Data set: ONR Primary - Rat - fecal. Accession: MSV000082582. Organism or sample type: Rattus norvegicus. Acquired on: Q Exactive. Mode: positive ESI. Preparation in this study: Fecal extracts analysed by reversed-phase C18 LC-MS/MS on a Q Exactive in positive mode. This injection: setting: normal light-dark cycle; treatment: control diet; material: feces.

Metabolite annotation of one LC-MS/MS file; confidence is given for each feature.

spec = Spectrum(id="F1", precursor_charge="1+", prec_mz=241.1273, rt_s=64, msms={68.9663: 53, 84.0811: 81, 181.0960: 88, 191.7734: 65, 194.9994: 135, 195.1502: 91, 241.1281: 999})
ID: No annotation.

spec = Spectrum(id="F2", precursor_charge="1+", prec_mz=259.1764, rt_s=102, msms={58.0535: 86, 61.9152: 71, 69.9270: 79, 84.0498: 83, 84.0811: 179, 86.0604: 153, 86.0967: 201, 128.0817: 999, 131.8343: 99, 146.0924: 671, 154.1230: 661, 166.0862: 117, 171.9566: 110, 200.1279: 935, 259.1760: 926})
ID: Ion C11H23N4O3+, likely [M+H]+ of C11H22N4O3; structure open. Class: Carboxylic acids and derivatives.
Fragment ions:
259.1760: C11H23N4O3+ precursor
200.1279: C10H18NO3+ loss of CH5N3
166.0862: C9H12NO2+ loss of C2H11N3O
154.1230: C9H16NO+
146.0924: C5H12N3O2+
128.0817: C5H10N3O+
86.0967: C5H12N+
86.0604: C4H8NO+
84.0811: C5H10N+

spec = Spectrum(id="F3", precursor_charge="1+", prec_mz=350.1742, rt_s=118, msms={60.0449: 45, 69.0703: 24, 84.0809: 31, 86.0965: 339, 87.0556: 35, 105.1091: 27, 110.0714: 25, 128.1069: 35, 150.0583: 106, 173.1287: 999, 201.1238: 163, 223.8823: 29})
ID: Ion C14H28N3O5S+, likely [M+H]+ of C14H27N3O5S; structure open. Class: Carboxylic acids and derivatives.
Candidates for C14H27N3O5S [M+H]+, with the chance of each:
Ser-Ile-Met, CCC(C)C(NC(=O)C(N)CO)C(=O)NC(CCSC)C(=O)O 11%
Ser-Leu-Met, CSCCC(NC(=O)C(CC(C)C)NC(=O)C(N)CO)C(=O)O 6%
other 83%
Fragment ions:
201.1238: C9H17N2O3+
173.1287: C8H17N2O2+
150.0583: C5H12NO2S+
86.0965: C5H12N+
60.0449: C2H6NO+

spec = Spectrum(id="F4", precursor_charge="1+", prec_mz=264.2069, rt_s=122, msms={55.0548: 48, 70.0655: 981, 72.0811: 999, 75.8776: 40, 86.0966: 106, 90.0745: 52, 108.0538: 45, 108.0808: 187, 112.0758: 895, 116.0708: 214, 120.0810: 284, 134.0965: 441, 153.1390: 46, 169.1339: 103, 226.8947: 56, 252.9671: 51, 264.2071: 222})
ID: The ion is C15H26N3O+.
Fragment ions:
264.2071: C15H26N3O+ precursor
169.1339: C9H17N2O+ loss of C6H9N
153.1390: C9H17N2+
134.0965: C9H12N+
120.0810: C8H10N+
112.0758: C6H10NO+
108.0808: C7H10N+
86.0966: C5H12N+
72.0811: C4H10N+
70.0655: C4H8N+
55.0548: C4H7+

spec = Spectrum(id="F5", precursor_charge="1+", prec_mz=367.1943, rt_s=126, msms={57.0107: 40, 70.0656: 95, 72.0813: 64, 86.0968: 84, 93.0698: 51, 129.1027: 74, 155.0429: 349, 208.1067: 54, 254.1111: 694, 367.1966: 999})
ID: Ion C15H28N4NaO5+, likely [M+Na]+ of C15H28N4O5; structure open.
Fragment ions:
367.1966: C15H28N4NaO5+ precursor
254.1111: C9H17N3NaO4+
208.1067: C8H15N3NaO2+
155.0429: C4H8N2NaO3+
129.1027: C6H13N2O+
93.0698: C7H9+
86.0968: C5H12N+
72.0813: C4H10N+
70.0656: C4H8N+

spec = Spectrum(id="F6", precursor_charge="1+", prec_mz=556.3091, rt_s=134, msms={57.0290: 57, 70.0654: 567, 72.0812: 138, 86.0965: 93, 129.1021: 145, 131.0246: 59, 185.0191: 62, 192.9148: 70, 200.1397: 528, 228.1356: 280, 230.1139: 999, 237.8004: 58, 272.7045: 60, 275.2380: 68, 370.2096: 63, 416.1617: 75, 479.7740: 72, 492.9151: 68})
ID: Ion C24H42N7O8+, likely [M+H]+ of C24H41N7O8; structure open.
Candidates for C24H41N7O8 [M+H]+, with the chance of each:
CCC(C)C(NC(=O)C(N)CC(N)=O)C(=O)NC(C(=O)N1CCCC1C(=O)NC(CC(N)=O)C(=O)O)C(C)C (in silico) 12%
CC(C)CC(NC(=O)C(N)CC(N)=O)C(=O)NC(C(=O)N1CCCC1C(=O)NC(CC(N)=O)C(=O)O)C(C)C (in silico) 3%
other 85%
Fragment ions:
370.2096: C16H28N5O5+
275.2380: C19H31O+
230.1139: C9H16N3O4+
200.1397: C9H18N3O2+
185.0191: C6H5N2O5+
129.1021: C6H13N2O+
86.0965: C5H12N+
72.0812: C4H10N+
70.0654: C4H8N+

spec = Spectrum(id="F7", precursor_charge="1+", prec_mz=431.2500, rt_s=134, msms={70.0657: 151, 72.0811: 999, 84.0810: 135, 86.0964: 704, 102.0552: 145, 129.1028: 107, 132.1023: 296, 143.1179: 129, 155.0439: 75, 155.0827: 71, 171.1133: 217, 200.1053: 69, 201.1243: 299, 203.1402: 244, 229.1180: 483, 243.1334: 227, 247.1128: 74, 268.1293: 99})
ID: Ion C19H35N4O7+, likely [M+H]+ of C19H34N4O7; structure open.
Fragment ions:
268.1293: C12H18N3O4+
243.1334: C11H19N2O4+
229.1180: C10H17N2O4+
203.1402: C9H19N2O3+
201.1243: C9H17N2O3+
171.1133: C8H15N2O2+
155.0827: C7H11N2O2+
143.1179: C7H15N2O+
132.1023: C6H14NO2+
129.1028: C6H13N2O+
102.0552: C4H8NO2+
86.0964: C5H12N+
84.0810: C5H10N+
72.0811: C4H10N+
70.0657: C4H8N+

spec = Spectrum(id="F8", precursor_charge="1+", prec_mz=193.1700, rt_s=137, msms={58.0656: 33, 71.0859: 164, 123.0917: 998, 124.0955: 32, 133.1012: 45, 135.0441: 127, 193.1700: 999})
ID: Tentative composition C12H21N2+.
Fragment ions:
193.1700: C12H21N2+ precursor
133.1012: C10H13+ loss of C2H8N2
123.0917: C7H11N2+ loss of C5H10
71.0859: C5H11+

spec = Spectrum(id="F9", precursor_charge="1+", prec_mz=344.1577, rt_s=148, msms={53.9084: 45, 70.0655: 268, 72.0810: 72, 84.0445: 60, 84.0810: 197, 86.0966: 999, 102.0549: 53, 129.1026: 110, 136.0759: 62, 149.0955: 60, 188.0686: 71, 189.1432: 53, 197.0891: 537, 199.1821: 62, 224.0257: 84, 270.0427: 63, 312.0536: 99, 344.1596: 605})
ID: Ion C16H23N3NaO4+, likely [M+Na]+ of C16H23N3O4; structure open.
Fragment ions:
344.1596: C16H23N3NaO4+ precursor
197.0891: C7H14N2NaO3+
188.0686: C9H11NNaO2+
149.0955: C10H13O+
136.0759: C8H10NO+
129.1026: C6H13N2O+
102.0549: C4H8NO2+
86.0966: C5H12N+
84.0810: C5H10N+
84.0445: C4H6NO+
72.0810: C4H10N+
70.0655: C4H8N+

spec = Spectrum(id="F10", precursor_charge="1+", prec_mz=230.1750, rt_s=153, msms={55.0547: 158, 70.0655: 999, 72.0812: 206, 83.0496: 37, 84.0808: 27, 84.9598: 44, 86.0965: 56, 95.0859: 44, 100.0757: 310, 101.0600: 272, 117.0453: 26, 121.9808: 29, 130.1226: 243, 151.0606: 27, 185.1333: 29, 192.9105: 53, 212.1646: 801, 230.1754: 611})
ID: The ion is C12H24NO3+.
Fragment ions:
230.1754: C12H24NO3+ precursor
212.1646: C12H22NO2+ loss of H2O
130.1226: C7H16NO+
101.0600: C5H9O2+
100.0757: C5H10NO+
95.0859: C7H11+
86.0965: C5H12N+
72.0812: C4H10N+
70.0655: C4H8N+
55.0547: C4H7+

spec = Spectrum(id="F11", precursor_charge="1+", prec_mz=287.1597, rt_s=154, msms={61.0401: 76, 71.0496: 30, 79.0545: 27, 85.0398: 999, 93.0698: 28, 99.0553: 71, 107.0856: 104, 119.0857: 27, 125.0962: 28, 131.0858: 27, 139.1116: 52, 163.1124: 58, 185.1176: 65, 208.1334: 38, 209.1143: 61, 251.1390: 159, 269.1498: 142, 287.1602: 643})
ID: Tentative composition C13H23N2O5+.
Fragment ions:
287.1602: C13H23N2O5+ precursor
269.1498: C13H21N2O4+ loss of H2O
251.1390: C13H19N2O3+ loss of 2 H2O
209.1143: C7H17N2O5+ loss of C6H6
185.1176: C10H17O3+
163.1124: C11H15O+
139.1116: C9H15O+
107.0856: C8H11+
99.0553: C4H7N2O+
85.0398: C3H5N2O+

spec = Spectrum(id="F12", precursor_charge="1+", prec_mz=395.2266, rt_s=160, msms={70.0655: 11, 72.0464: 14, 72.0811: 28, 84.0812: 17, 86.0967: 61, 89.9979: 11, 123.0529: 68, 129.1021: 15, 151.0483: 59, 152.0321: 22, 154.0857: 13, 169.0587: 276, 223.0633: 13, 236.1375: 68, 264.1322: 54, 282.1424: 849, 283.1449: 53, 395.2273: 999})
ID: Ion C17H32N4NaO5+, likely [M+Na]+ of C17H32N4O5; structure open.
Fragment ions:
395.2273: C17H32N4NaO5+ precursor
282.1424: C11H21N3NaO4+
264.1322: C11H19N3NaO3+
236.1375: C10H19N3NaO2+
169.0587: C5H10N2NaO3+
151.0483: C5H8N2NaO2+
123.0529: C4H8N2NaO+
86.0967: C5H12N+

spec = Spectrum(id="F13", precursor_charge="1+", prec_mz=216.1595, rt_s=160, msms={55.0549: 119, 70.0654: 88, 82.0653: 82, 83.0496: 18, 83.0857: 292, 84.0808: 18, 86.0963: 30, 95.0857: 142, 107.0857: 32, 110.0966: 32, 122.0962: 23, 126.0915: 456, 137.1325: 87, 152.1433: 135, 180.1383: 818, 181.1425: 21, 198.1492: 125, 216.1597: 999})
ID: The ion is C11H22NO3+.
Fragment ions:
216.1597: C11H22NO3+ precursor
198.1492: C11H20NO2+ loss of H2O
180.1383: C11H18NO+ loss of 2 H2O
152.1433: C10H18N+ loss of CH2O2 + H2O
137.1325: C10H17+ loss of CH5NO3
126.0915: C7H12NO+ loss of C4H10O2
95.0857: C7H11+
83.0857: C6H11+
82.0653: C5H8N+
70.0654: C4H8N+
55.0549: C4H7+

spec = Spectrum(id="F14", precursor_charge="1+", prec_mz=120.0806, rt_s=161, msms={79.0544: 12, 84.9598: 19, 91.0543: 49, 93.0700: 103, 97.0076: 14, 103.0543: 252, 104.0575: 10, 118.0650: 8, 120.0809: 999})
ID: The ion is C8H10N+.
Fragment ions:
120.0809: C8H10N+ precursor
103.0543: C8H7+ loss of NH3
93.0700: C7H9+ loss of HCN
91.0543: C7H7+ loss of CH3N
79.0544: C6H7+ loss of C2H3N

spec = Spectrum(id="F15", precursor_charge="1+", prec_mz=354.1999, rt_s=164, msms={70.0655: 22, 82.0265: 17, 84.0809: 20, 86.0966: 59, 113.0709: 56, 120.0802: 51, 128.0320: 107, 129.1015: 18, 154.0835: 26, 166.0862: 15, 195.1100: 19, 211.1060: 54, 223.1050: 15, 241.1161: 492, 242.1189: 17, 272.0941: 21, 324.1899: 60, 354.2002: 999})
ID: Ion C15H29N3NaO5+, likely [M+Na]+ of C15H29N3O5; structure open.
Candidates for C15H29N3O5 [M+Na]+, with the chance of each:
Ile-Ser-Ile, CCC(C)C(N)C(=O)NC(CO)C(=O)NC(C(=O)O)C(C)CC 12%
other 88%
Fragment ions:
354.2002: C15H29N3NaO5+ precursor
324.1899: C14H27N3NaO4+ loss of CH2O
241.1161: C9H18N2NaO4+
211.1060: C8H16N2NaO3+
154.0835: C6H13NNaO2+
128.0320: C3H7NNaO3+
120.0802: C8H10N+
113.0709: C5H9N2O+
86.0966: C5H12N+
84.0809: C5H10N+
70.0655: C4H8N+

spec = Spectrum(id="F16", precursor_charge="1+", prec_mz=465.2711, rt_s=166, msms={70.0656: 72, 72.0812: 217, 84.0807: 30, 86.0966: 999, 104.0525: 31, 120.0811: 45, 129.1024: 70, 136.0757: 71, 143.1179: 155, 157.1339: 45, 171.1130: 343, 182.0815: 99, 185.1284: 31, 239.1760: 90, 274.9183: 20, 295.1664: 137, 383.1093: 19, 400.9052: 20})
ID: Ion C23H37N4O6+, likely [M+H]+ of C23H36N4O6; structure open. Class: Polypeptides.
Fragment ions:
295.1664: C15H23N2O4+
239.1760: C13H23N2O2+
182.0815: C9H12NO3+
171.1130: C8H15N2O2+
157.1339: C8H17N2O+
143.1179: C7H15N2O+
136.0757: C8H10NO+
129.1024: C6H13N2O+
120.0811: C8H10N+
86.0966: C5H12N+
72.0812: C4H10N+
70.0656: C4H8N+

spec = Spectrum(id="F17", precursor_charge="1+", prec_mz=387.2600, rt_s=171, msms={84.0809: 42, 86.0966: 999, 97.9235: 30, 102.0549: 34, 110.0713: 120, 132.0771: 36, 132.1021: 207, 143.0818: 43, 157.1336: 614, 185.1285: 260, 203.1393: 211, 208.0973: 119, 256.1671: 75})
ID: Ion C18H35N4O5+, likely [M+H]+ of C18H34N4O5; structure open. Class: Polypeptides.
Candidates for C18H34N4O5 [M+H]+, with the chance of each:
CCC(C)C(N)C(=O)NC(C)C(=O)NC(C)C(=O)NC(C(=O)O)C(C)CC 5%
CC(C)CC(N)C(=O)NC(C)C(=O)NC(C)C(=O)NC(CC(C)C)C(=O)O (in silico) 4%
CC(C)CC(NC(=O)C(C)NC(=O)C(CC(C)C)NC(=O)C(C)N)C(=O)O 4%
other 87%
Fragment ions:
208.0973: C11H14NO3+
203.1393: C9H19N2O3+
185.1285: C9H17N2O2+
157.1336: C8H17N2O+
143.0818: C6H11N2O2+
132.1021: C6H14NO2+
110.0713: C5H8N3+
86.0966: C5H12N+
84.0809: C5H10N+

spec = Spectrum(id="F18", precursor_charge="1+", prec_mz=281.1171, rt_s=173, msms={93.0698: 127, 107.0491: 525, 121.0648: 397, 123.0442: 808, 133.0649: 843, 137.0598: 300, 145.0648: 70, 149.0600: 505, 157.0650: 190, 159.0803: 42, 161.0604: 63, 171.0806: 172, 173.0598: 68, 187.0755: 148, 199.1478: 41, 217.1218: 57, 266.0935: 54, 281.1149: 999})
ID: Unassigned.

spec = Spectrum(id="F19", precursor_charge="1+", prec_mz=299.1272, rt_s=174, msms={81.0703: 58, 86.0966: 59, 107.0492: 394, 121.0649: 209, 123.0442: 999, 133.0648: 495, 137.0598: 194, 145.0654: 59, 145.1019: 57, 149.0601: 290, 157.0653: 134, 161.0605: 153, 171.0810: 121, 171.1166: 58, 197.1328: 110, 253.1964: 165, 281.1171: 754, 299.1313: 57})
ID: The ion is C18H19O4+.
Fragment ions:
299.1313: C18H19O4+ precursor
281.1171: C18H17O3+ loss of H2O
197.1328: C15H17+
171.1166: C13H15+
171.0810: C12H11O+
161.0605: C10H9O2+
157.0653: C11H9O+
149.0601: C9H9O2+
145.1019: C11H13+
145.0654: C10H9O+
137.0598: C8H9O2+
133.0648: C9H9O+
123.0442: C7H7O2+
121.0649: C8H9O+
107.0492: C7H7O+
81.0703: C6H9+

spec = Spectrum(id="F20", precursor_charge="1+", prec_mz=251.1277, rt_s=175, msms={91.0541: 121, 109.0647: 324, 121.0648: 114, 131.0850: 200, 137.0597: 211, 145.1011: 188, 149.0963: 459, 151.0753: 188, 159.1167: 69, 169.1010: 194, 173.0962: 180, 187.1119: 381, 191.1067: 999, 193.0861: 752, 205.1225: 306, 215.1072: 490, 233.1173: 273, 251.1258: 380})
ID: Level 3: related to the [M+H-H2O]+ ion of artemisinin, CC1CCC2C(C)C(=O)OC3OC4(C)CCC1C32OO4, with -CH2 (-14.0157 Da). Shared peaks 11, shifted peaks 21. Ion formula C14H19O4+. The formula is firmer than the structure.
Fragment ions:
251.1258: C14H19O4+ precursor
233.1173: C14H17O3+ loss of H2O
215.1072: C14H15O2+ loss of 2 H2O
205.1225: C13H17O2+ loss of CH2O2
193.0861: C11H13O3+ loss of C3H6O
191.1067: C12H15O2+ loss of C2H4O2
187.1119: C13H15O+ loss of CH2O2 + H2O
173.0962: C12H13O+ loss of C2H6O3
169.1010: C13H13+ loss of CH6O4
159.1167: C12H15+ loss of C2H4O4
151.0753: C9H11O2+
149.0963: C10H13O+
145.1011: C11H13+
137.0597: C8H9O2+
131.0850: C10H11+
121.0648: C8H9O+
109.0647: C7H9O+
91.0541: C7H7+

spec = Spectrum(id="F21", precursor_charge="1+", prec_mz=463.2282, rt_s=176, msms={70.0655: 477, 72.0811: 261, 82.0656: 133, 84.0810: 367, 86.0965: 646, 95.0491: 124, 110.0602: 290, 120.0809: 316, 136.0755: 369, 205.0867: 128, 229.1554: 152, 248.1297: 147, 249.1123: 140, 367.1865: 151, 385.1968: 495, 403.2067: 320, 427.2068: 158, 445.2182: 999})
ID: Tentative composition C20H35N2O10+.
Fragment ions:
445.2182: C20H33N2O9+ loss of H2O
427.2068: C20H31N2O8+ loss of 2 H2O
403.2067: C18H31N2O8+ loss of C2H4O2
385.1968: C18H29N2O7+ loss of C2H6O3
367.1865: C18H27N2O6+ loss of C2H8O4
249.1123: C14H17O4+
229.1554: C11H21N2O3+
205.0867: C12H13O3+
136.0755: C8H10NO+
120.0809: C8H10N+
110.0602: C6H8NO+
95.0491: C6H7O+
86.0965: C5H12N+
84.0810: C5H10N+
82.0656: C5H8N+
72.0811: C4H10N+
70.0655: C4H8N+

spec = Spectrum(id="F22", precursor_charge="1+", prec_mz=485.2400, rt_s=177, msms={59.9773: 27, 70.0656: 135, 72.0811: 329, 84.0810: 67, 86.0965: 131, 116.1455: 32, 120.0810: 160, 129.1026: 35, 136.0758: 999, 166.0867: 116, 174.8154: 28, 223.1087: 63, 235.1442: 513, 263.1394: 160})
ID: The ion is C25H33N4O6+. Class: Polypeptides.
Fragment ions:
263.1394: C14H19N2O3+
235.1442: C13H19N2O2+
223.1087: C11H15N2O3+
166.0867: C9H12NO2+
136.0758: C8H10NO+
120.0810: C8H10N+
86.0965: C5H12N+
84.0810: C5H10N+
72.0811: C4H10N+
70.0656: C4H8N+

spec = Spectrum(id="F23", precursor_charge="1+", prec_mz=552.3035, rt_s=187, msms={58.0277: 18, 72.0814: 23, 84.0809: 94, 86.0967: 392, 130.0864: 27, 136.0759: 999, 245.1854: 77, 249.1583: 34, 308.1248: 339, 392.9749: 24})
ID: Ion C26H42N5O8+, likely [M+H]+ of C26H41N5O8; structure open. Class: Polypeptides.
Fragment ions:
308.1248: C14H18N3O5+
245.1854: C12H25N2O3+
136.0759: C8H10NO+
86.0967: C5H12N+
84.0809: C5H10N+

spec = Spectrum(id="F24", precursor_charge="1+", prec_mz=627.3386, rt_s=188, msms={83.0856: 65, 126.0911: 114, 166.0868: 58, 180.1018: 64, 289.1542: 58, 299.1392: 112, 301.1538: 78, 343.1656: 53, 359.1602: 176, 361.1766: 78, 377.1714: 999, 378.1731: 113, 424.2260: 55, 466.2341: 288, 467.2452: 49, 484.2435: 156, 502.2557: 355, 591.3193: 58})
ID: Ion C33H47N4O8+, likely [M+H]+ of C33H46N4O8; structure open. Class: Tetrapyrroles and derivatives.
Fragment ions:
591.3193: C33H43N4O6+ loss of 2 H2O
502.2557: C26H36N3O7+
484.2435: C26H34N3O6+
466.2341: C26H32N3O5+
377.1714: C19H25N2O6+
361.1766: C19H25N2O5+
359.1602: C19H23N2O5+
343.1656: C19H23N2O4+
299.1392: C17H19N2O3+
289.1542: C16H21N2O3+
180.1018: C10H14NO2+
166.0868: C9H12NO2+
126.0911: C7H12NO+
83.0856: C6H11+

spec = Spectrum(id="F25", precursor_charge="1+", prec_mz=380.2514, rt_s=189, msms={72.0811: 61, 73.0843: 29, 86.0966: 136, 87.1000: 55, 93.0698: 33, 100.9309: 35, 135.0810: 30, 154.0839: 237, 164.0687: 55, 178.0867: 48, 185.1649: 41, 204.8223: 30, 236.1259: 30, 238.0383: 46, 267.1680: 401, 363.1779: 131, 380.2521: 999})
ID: Ion C18H35N3NaO4+, likely [M+Na]+ of C18H35N3O4; structure open.
Candidates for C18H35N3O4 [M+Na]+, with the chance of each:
Leu-Ile-Ile, CCC(C)C(NC(=O)C(NC(=O)C(N)CC(C)C)C(C)CC)C(=O)O 4%
Leu-Leu-Ile, CCC(C)C(NC(=O)C(CC(C)C)NC(=O)C(N)CC(C)C)C(=O)O 4%
Leu-leu-leu, CC(C)CC(N)C(=O)NC(CC(C)C)C(=O)NC(CC(C)C)C(=O)O 4%
Ile-Leu-Ile, CCC(C)C(N)C(=O)NC(CC(C)C)C(=O)NC(C(=O)O)C(C)CC 3%
other 85%
Fragment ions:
380.2521: C18H35N3NaO4+ precursor
267.1680: C12H24N2NaO3+
236.1259: C11H19NNaO3+
185.1649: C10H21N2O+
178.0867: C10H12NO2+
164.0687: C7H11NNaO2+
154.0839: C6H13NNaO2+
135.0810: C9H11O+
93.0698: C7H9+
86.0966: C5H12N+
72.0811: C4H10N+

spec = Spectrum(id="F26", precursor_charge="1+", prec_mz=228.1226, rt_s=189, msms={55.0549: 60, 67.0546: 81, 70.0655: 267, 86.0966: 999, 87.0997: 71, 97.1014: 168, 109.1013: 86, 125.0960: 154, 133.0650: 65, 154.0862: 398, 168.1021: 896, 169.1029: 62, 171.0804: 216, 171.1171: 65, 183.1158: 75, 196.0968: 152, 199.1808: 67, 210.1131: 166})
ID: The ion is C11H18NO4+.
Fragment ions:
210.1131: C11H16NO3+ loss of H2O
196.0968: C10H14NO3+ loss of CH4O
168.1021: C9H14NO2+ loss of C2H4O2
154.0862: C8H12NO2+ loss of C3H6O2
133.0650: C9H9O+ loss of C2H9NO3
125.0960: C8H13O+
109.1013: C8H13+
97.1014: C7H13+
86.0966: C5H12N+
70.0655: C4H8N+
67.0546: C5H7+
55.0549: C4H7+

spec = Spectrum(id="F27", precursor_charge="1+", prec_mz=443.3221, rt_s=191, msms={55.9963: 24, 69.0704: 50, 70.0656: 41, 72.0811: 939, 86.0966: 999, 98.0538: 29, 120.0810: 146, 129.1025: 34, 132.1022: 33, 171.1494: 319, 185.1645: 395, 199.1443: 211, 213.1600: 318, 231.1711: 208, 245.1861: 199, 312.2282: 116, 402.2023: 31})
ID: Ion C22H43N4O5+, likely [M+H]+ of C22H42N4O5; structure open.
Fragment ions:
312.2282: C16H30N3O3+
245.1861: C12H25N2O3+
231.1711: C11H23N2O3+
213.1600: C11H21N2O2+
199.1443: C10H19N2O2+
185.1645: C10H21N2O+
171.1494: C9H19N2O+
120.0810: C8H10N+
86.0966: C5H12N+
72.0811: C4H10N+
70.0656: C4H8N+
69.0704: C5H9+

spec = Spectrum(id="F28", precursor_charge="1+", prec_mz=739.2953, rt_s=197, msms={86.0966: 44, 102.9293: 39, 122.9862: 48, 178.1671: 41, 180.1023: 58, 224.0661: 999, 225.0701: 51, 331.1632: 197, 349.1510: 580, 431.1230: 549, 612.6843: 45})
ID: Unassigned.

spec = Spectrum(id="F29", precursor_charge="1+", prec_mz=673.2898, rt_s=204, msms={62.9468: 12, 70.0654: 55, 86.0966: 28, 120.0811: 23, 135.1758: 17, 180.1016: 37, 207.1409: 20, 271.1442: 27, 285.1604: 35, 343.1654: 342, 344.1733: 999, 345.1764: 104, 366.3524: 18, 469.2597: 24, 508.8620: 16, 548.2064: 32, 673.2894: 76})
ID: No annotation.
